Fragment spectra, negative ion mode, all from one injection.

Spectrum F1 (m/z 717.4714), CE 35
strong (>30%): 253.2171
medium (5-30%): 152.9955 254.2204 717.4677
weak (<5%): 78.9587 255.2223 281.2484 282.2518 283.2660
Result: Peaks explained: 253.2171 C16H29O2-, 152.9955 C3H6O5P-. [M-H]- of PG 16:1_16:1, C38H71O10P (rule-based lipid annotation). Chain lengths come from the fragments; sn-positions and double-bond positions are open. RT = 615 s

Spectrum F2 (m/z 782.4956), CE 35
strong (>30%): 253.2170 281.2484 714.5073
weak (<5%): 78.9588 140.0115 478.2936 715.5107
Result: [M-H+HCOONa]- of PE 34:2, C39H74NO8P. This ion alone may not settle the call. Confidence 0.91. RT = 607 s

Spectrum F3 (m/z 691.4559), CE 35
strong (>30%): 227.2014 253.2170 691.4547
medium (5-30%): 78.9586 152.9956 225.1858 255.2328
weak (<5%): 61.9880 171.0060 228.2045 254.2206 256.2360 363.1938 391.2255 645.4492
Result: Main product ions: 255.2328 C16H31O2-, 253.2170 C16H29O2-, 227.2014 C14H27O2-, 225.1858 C14H25O2-, 152.9956 C3H6O5P-, 78.9586 O3P-. Level 3: PG 30:1 | C36H69O10P | [M-H]-. RT = 607 s

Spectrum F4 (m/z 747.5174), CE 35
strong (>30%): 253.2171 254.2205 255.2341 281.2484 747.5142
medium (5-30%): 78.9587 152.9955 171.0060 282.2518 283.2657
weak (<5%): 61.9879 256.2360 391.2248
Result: Main product ions: 281.2484 C18H33O2-, 253.2171 C16H29O2-. C40H76O10P-; most likely C40H77O10P as [M-H]-. No structure assigned. Likely class: Glycerophospholipids. Confidence 0.97. RT = 607 s

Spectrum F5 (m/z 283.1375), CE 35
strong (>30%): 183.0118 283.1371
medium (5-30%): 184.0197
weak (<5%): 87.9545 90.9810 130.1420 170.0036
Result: C15H23O3S-; most likely C15H24O3S as [M-H]-. No structure assigned. Likely class: Benzene and substituted derivatives. Confidence 0.99. RT = 610 s.
Ranked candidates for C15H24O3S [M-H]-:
  4-nonan-2-ylbenzenesulfonic acid, CCCCCCCC(C)c1ccc(S(=O)(=O)O)cc1: 0.10
  4-(4,6-dimethylheptan-2-yl)benzenesulfonic acid, CC(C)CC(C)CC(C)c1ccc(S(=O)(=O)O)cc1: 0.04
  other: 0.86

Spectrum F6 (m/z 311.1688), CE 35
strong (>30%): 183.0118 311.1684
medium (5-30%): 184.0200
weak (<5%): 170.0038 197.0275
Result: C17H27O3S-; most likely C17H28O3S as [M-H]-. No structure assigned. Likely class: Benzene and substituted derivatives. Confidence 0.99. RT = 613 s.
Ranked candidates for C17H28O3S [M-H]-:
  4-undecan-3-ylbenzenesulfonic acid, CCCCCCCCC(CC)c1ccc(S(=O)(=O)O)cc1: 0.13
  4-undecan-6-ylbenzenesulfonic acid, CCCCCC(CCCCC)c1ccc(S(=O)(=O)O)cc1: 0.11
  C11-LAS, CCCCCCC(CCCC)c1ccc(S(=O)(=O)O)cc1: 0.07
  4-undecan-2-ylbenzenesulfonic acid, CCCCCCCCCC(C)c1ccc(S(=O)(=O)O)cc1: 0.07
  other: 0.62

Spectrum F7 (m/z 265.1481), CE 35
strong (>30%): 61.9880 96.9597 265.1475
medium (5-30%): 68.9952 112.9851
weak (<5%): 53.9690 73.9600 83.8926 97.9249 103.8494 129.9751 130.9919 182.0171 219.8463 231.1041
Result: Composition C12H25O4S-; not identified further. Likely class: Organic sulfuric acids and derivatives. Confidence 1.00. RT = 605 s

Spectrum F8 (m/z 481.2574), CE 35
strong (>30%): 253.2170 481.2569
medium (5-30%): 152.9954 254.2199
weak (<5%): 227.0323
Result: lysophosphatidylglycerol; LPG 16:1; C22H43O9P; [M-H]-. RT = 603 s

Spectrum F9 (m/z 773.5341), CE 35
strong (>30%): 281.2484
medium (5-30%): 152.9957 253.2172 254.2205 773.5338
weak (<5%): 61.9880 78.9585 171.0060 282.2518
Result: Main product ions: 281.2484 C18H33O2-, 253.2172 C16H29O2-, 152.9957 C3H6O5P-. Lipid: PG 18:1_18:1 (C42H79O10P, [M-H]-). RT = 606 s

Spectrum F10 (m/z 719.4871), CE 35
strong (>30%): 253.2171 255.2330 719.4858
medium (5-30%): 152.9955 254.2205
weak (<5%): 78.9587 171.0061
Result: Main product ions: 255.2330 C16H31O2-, 253.2171 C16H29O2-. PG 16:0_16:1, C38H73O10P, [M-H]-; phosphatidylglycerol (or its isomer BMP) by its class-specific fragments. RT = 615 s

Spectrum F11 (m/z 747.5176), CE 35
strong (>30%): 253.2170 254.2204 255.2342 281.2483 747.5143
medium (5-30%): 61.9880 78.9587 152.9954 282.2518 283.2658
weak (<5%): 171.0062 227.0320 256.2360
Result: Peaks explained: 281.2483 C18H33O2-, 253.2170 C16H29O2-, 152.9954 C3H6O5P-, 78.9587 O3P-. C40H76O10P-; most likely C40H77O10P as [M-H]-. No structure assigned. Likely class: Glycerophospholipids. Confidence 0.97. RT = 602 s

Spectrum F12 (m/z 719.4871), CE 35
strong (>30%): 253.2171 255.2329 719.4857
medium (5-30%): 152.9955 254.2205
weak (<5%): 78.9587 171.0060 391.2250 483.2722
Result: Peaks explained: 255.2329 C16H31O2-, 253.2171 C16H29O2-, 152.9955 C3H6O5P-. PG 16:0_16:1, C38H73O10P, [M-H]-; phosphatidylglycerol (or its isomer BMP) by its class-specific fragments. Double-bond positions are not determined. RT = 604 s

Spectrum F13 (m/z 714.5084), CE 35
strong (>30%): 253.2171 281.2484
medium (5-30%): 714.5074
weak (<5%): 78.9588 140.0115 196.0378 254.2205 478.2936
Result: Main product ions: 281.2484 C18H33O2-, 253.2171 C16H29O2-. Lipid: PE 16:1_18:1 (C39H74NO8P, [M-H]-). RT = 617 s

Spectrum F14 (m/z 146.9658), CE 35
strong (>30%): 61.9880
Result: No annotation. RT = 616 s

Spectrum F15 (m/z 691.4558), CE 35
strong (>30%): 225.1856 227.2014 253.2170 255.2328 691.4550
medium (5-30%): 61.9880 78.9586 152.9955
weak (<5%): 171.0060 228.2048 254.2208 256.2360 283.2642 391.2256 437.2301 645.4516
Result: Fragments: 253.2170 C16H29O2-, 227.2014 C14H27O2-. PG 30:1, C36H69O10P, [M-H]-; phosphatidylglycerol (or its isomer BMP) by its class-specific fragments. RT = 602 s

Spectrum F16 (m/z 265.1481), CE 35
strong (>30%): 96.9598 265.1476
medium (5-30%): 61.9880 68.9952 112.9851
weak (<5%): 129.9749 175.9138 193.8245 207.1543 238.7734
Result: Composition C12H25O4S-; not identified further. Likely class: Organic sulfuric acids and derivatives. Confidence 1.00. RT = 611 s

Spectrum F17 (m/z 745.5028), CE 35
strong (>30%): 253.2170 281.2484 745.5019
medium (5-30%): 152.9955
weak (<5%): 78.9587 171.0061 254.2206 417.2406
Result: Fragment formulas: 281.2484 C18H33O2-, 253.2170 C16H29O2-, 152.9955 C3H6O5P-. phosphatidylglycerol (or its isomer BMP); PG 16:1_18:1; C40H75O10P; [M-H]-. Double-bond positions are not determined. RT = 606 s

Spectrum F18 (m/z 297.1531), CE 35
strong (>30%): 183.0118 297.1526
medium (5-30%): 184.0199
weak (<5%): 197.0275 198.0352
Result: Assigned ions: 197.0275 C9H9O3S-, 183.0118 C8H7O3S-. C16H25O3S-; most likely C16H26O3S as [M-H]-. No structure assigned. Likely class: Benzene and substituted derivatives. Confidence 1.00. RT = 603 s.
Ranked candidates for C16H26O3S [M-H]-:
  4-decan-3-ylbenzenesulfonic acid, CCCCCCCC(CC)c1ccc(S(=O)(=O)O)cc1: 0.19
  4-decan-2-ylbenzenesulfonic acid, CCCCCCCCC(C)c1ccc(S(=O)(=O)O)cc1: 0.07
  4-decylbenzenesulfonic acid, CCCCCCCCCCc1ccc(S(=O)(=O)O)cc1: 0.05
  4-decan-5-ylbenzenesulfonic acid, CCCCCC(CCCC)c1ccc(S(=O)(=O)O)cc1: 0.04
  C10-LAS, CCCCCCC(CCC)c1ccc(S(=O)(=O)O)cc1: 0.04
  other: 0.61

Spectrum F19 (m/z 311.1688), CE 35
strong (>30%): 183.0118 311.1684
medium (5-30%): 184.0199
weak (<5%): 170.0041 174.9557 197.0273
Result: C17H27O3S-; most likely C17H28O3S as [M-H]-. No structure assigned. Likely class: Benzene and substituted derivatives. Confidence 0.99. RT = 603 s.
Ranked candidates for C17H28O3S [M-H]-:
  4-undecan-3-ylbenzenesulfonic acid, CCCCCCCCC(CC)c1ccc(S(=O)(=O)O)cc1: 0.13
  4-undecan-6-ylbenzenesulfonic acid, CCCCCC(CCCCC)c1ccc(S(=O)(=O)O)cc1: 0.11
  C11-LAS, CCCCCCC(CCCC)c1ccc(S(=O)(=O)O)cc1: 0.07
  4-undecan-2-ylbenzenesulfonic acid, CCCCCCCCCC(C)c1ccc(S(=O)(=O)O)cc1: 0.07
  other: 0.62

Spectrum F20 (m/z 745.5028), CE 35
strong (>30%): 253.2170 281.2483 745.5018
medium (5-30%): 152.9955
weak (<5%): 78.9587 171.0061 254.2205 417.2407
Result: Assigned ions: 281.2483 C18H33O2-, 253.2170 C16H29O2-, 152.9955 C3H6O5P-, 78.9587 O3P-. Lipid: PG 16:1_18:1 (C40H75O10P, [M-H]-). RT = 612 s

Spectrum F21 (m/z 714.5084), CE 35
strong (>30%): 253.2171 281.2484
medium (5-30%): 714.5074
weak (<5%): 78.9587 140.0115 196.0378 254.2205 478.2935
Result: Main product ions: 281.2484 C18H33O2-, 253.2171 C16H29O2-. Fragments are those of a phosphatidylethanolamine. Mass fits PE 16:1_18:1, C39H74NO8P, as [M-H]-. RT = 606 s

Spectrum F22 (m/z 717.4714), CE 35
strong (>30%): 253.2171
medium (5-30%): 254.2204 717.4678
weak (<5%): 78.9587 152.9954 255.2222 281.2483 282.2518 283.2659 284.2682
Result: Peaks explained: 253.2171 C16H29O2-, 152.9954 C3H6O5P-. PG 16:1_16:1, C38H71O10P, [M-H]-; phosphatidylglycerol (or its isomer BMP) by its class-specific fragments. Double-bond positions are not determined. RT = 610 s

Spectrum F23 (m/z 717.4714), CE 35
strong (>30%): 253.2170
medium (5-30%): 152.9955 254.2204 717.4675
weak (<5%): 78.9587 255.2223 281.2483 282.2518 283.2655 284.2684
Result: Fragment formulas: 253.2170 C16H29O2-, 152.9955 C3H6O5P-. Head-group and chain ions give phosphatidylglycerol (or its isomer BMP): PG 16:1_16:1, C38H71O10P, [M-H]-. RT = 605 s

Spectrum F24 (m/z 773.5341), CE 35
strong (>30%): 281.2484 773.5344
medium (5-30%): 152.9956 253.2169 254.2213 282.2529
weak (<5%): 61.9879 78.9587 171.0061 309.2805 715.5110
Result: Assigned ions: 281.2484 C18H33O2-, 253.2169 C16H29O2-, 152.9956 C3H6O5P-. Lipid: PG 18:1_18:1 (C42H79O10P, [M-H]-). RT = 613 s

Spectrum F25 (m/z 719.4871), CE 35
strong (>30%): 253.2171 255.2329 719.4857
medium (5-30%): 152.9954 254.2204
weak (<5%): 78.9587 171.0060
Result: Fragments: 255.2329 C16H31O2-, 253.2171 C16H29O2-. Head-group and chain ions give phosphatidylglycerol (or its isomer BMP): PG 16:0_16:1, C38H73O10P, [M-H]-. RT = 610 s

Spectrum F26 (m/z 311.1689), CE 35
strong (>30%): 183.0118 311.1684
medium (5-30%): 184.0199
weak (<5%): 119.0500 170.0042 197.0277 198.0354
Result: C17H27O3S-; most likely C17H28O3S as [M-H]-. No structure assigned. Likely class: Benzene and substituted derivatives. Confidence 0.99. RT = 608 s.
Ranked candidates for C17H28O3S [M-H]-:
  4-undecan-3-ylbenzenesulfonic acid, CCCCCCCCC(CC)c1ccc(S(=O)(=O)O)cc1: 0.13
  4-undecan-6-ylbenzenesulfonic acid, CCCCCC(CCCCC)c1ccc(S(=O)(=O)O)cc1: 0.11
  C11-LAS, CCCCCCC(CCCC)c1ccc(S(=O)(=O)O)cc1: 0.07
  4-undecan-2-ylbenzenesulfonic acid, CCCCCCCCCC(C)c1ccc(S(=O)(=O)O)cc1: 0.07
  other: 0.62

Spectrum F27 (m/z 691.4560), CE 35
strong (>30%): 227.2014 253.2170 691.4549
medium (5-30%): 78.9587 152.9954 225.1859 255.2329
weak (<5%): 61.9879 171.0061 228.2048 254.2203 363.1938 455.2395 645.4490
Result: Main product ions: 253.2170 C16H29O2-, 227.2014 C14H27O2-. Level 3: PG 14:0_16:1 | C36H69O10P | [M-H]-. Double-bond positions are not determined. RT = 612 s

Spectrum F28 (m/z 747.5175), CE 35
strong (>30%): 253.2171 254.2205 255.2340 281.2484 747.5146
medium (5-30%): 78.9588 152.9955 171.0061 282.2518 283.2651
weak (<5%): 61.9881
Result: Assigned ions: 281.2484 C18H33O2-, 253.2171 C16H29O2-, 171.0061 C3H8O6P-, 152.9955 C3H6O5P-, 78.9588 O3P-. Lipid: PG 34:1 (C40H77O10P, [M-H]-). RT = 613 s

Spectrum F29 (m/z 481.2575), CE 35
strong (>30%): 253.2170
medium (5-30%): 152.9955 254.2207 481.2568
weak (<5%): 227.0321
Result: Fragments: 253.2170 C16H29O2-, 152.9955 C3H6O5P-. lysophosphatidylglycerol; LPG 16:1; C22H43O9P; [M-H]-. RT = 614 s

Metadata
Species: Vibrio cholerae
Instrument: Thermo Fusion Orbitrap
Method: rp neg
Strain: N16961 background
Material: bacterial cells
Run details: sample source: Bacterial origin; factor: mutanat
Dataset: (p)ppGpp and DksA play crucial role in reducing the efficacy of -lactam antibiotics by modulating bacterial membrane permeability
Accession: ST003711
